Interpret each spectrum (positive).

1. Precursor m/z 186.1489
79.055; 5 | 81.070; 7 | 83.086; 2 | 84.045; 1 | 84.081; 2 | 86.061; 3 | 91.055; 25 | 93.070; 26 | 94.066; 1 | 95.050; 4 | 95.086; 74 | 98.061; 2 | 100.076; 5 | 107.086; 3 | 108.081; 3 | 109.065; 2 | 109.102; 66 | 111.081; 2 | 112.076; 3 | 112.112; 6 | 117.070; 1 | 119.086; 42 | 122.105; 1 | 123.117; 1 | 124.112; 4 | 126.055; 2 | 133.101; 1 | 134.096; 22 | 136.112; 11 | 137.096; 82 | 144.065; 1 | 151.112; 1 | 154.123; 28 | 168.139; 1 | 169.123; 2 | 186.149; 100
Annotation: Level 3: related to the [M+H]+ ion of gabapentin, NCC1(CC(=O)O)CCCCC1, with +CH2 (+14.0157 Da). Formula C10H19NO2, [M+H]+. The formula is firmer than the structure. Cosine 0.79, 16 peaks. Retention 5.8 min.
Peak assignments: 186.149 precursor | 168.139 C10H18NO+ (loss of H2O) | 154.123 C9H16NO+ (loss of CH4O) | 151.112 C10H15O+ (loss of H2O + NH3) | 137.096 C9H13O+ (loss of CH7NO) | 136.112 C9H14N+ (loss of CH6O2) | 133.101 C10H13+ (loss of 2 H2O + NH3) | 124.112 C8H14N+ (loss of C2H6O2) | 123.117 C9H15+ (loss of CH5NO2) | 119.086 C9H11+ (loss of CH9NO2) | 112.112 C7H14N+ (loss of C3H6O2) | 109.102 C8H13+ (loss of C2H7NO2) | 107.086 C8H11+ (loss of C2H9NO2) | 95.086 C7H11+ (loss of C3H9NO2) | 94.066 C6H8N+ (loss of C4H12O2) | 93.070 C7H9+ (loss of C3H11NO2) | 91.055 C7H7+ (loss of C3H13NO2) | 83.086 C6H11+ | 81.070 C6H9+ | 79.055 C6H7+

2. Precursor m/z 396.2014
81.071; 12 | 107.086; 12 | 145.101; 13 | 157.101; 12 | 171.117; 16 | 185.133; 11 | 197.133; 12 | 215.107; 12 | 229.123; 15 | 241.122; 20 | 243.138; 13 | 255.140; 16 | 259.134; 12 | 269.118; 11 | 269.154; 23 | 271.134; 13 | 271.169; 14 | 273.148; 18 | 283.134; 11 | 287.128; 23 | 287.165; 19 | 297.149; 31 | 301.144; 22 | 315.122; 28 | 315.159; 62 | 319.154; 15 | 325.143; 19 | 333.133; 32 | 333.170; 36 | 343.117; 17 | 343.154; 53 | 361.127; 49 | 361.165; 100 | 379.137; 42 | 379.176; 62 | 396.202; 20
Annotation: Ion C20H30NO7+, likely [M+NH4]+ of C20H26O7; structure open. (p = 0.97). Retention 5.8 min.
Peak assignments: 396.202 precursor | 379.176 C20H27O7+ (loss of NH3) | 361.165 C20H25O6+ (loss of H2O + NH3) | 343.154 C20H23O5+ (loss of 2 H2O + NH3) | 333.170 C19H25O5+ (loss of CH5NO2) | 319.154 C18H23O5+ (loss of C2H7NO2) | 315.159 C19H23O4+ (loss of CH7NO3) | 301.144 C18H21O4+ (loss of C2H9NO3) | 297.149 C19H21O3+ (loss of CH9NO4) | 287.165 C18H23O3+ | 287.128 C17H19O4+ | 283.134 C18H19O3+ | 273.148 C17H21O3+ | 271.169 C18H23O2+ | 271.134 C17H19O3+ | 269.154 C18H21O2+ | 269.118 C17H17O3+ | 259.134 C16H19O3+ | 255.140 C17H19O2+ | 243.138 C16H19O2+ | 229.123 C15H17O2+ | 215.107 C14H15O2+ | 197.133 C15H17+ | 185.133 C14H17+ | 171.117 C13H15+ | 157.101 C12H13+ | 145.101 C11H13+ | 107.086 C8H11+ | 81.071 C6H9+

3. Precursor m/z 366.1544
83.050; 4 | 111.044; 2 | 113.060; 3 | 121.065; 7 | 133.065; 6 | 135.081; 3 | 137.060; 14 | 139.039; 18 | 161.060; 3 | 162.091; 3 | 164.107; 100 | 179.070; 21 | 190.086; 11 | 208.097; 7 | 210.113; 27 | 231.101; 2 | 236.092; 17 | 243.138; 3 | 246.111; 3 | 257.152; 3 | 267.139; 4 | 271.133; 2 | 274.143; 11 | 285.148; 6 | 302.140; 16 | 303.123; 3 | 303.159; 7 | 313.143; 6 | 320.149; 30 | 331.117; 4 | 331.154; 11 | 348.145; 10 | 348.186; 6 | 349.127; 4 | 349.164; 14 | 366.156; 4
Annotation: Ion C18H24NO7+, likely [M+H]+ of C18H23NO7; structure open. Class: Carboxylic acids and derivatives. (p = 0.97). Retention 5.7 min.
Peak assignments: 366.156 precursor | 348.145 C18H22NO6+ (loss of H2O) | 320.149 C17H22NO5+ (loss of CH2O2) | 302.140 C17H20NO4+ (loss of CH2O2 + H2O) | 236.092 C12H14NO4+ | 210.113 C11H16NO3+ | 208.097 C11H14NO3+ | 190.086 C11H12NO2+ | 179.070 C10H11O3+ | 164.107 C10H14NO+ | 139.039 C7H7O3+ | 137.060 C8H9O2+ | 133.065 C9H9O+ | 121.065 C8H9O+

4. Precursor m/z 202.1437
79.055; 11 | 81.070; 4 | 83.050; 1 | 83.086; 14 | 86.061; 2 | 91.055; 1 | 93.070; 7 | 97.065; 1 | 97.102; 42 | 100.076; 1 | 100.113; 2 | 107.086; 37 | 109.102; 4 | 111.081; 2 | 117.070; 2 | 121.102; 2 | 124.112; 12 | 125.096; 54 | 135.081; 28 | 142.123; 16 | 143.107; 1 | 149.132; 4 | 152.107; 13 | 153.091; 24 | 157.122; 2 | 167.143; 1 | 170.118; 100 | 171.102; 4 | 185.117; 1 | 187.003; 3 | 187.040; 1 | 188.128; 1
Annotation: Ion C10H20NO3+, likely [M+H]+ of C10H19NO3; structure open. Class: Fatty Acyls. (p = 0.99). Retention 5.8 min.
Ranked candidates for C10H19NO3 [M+H]+: 0.42 methyl 9-amino-9-oxononanoate, COC(=O)CCCCCCCC(N)=O | 0.03 10-amino-10-oxodecanoic acid, NC(=O)CCCCCCCCC(=O)O | 0.03 8-amino-3,6-dimethyl-8-oxooctanoic acid, CC(CCC(C)CC(=O)O)CC(N)=O | 0.52 other
Peak assignments: 170.118 C9H16NO2+ (loss of CH4O) | 153.091 C9H13O2+ (loss of CH7NO) | 152.107 C9H14NO+ (loss of CH6O2) | 142.123 C8H16NO+ (loss of C2H4O2) | 135.081 C9H11O+ (loss of CH9NO2) | 125.096 C8H13O+ (loss of C2H7NO2) | 124.112 C8H14N+ (loss of C2H6O3) | 107.086 C8H11+ (loss of C2H9NO3) | 97.102 C7H13+ | 93.070 C7H9+ | 83.086 C6H11+ | 81.070 C6H9+ | 79.055 C6H7+

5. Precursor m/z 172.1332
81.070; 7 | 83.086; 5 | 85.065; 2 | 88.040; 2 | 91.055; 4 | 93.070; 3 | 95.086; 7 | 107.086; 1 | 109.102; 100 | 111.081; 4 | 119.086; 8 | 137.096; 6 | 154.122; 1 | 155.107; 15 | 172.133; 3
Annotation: The ion is C9H18NO2+. (p = 1.00). Retention 5.8 min.
Peak assignments: 172.133 precursor | 155.107 C9H15O2+ (loss of NH3) | 137.096 C9H13O+ (loss of H2O + NH3) | 119.086 C9H11+ (loss of 2 H2O + NH3) | 111.081 C7H11O+ (loss of C2H7NO) | 109.102 C8H13+ (loss of CH5NO2) | 95.086 C7H11+ (loss of C2H7NO2) | 83.086 C6H11+ (loss of C3H7NO2) | 81.070 C6H9+ (loss of C3H9NO2)

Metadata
Source given for the study: environmental samples
Instrument: Q Exactive
Preparation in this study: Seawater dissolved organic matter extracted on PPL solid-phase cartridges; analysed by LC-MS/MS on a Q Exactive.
Study design: Coastal seawater dissolved organic matter extracted by solid phase (PPL) from Hawaii sites was profiled by non-targeted LC-MS/MS. Samples come from two surveys (SMART and MBHUI) with blanks and QC runs.
Sample: setting: coastal survey (MBHUI); material: seawater dissolved organic matter (PPL extract); extract: PPL solid phase extraction
Study: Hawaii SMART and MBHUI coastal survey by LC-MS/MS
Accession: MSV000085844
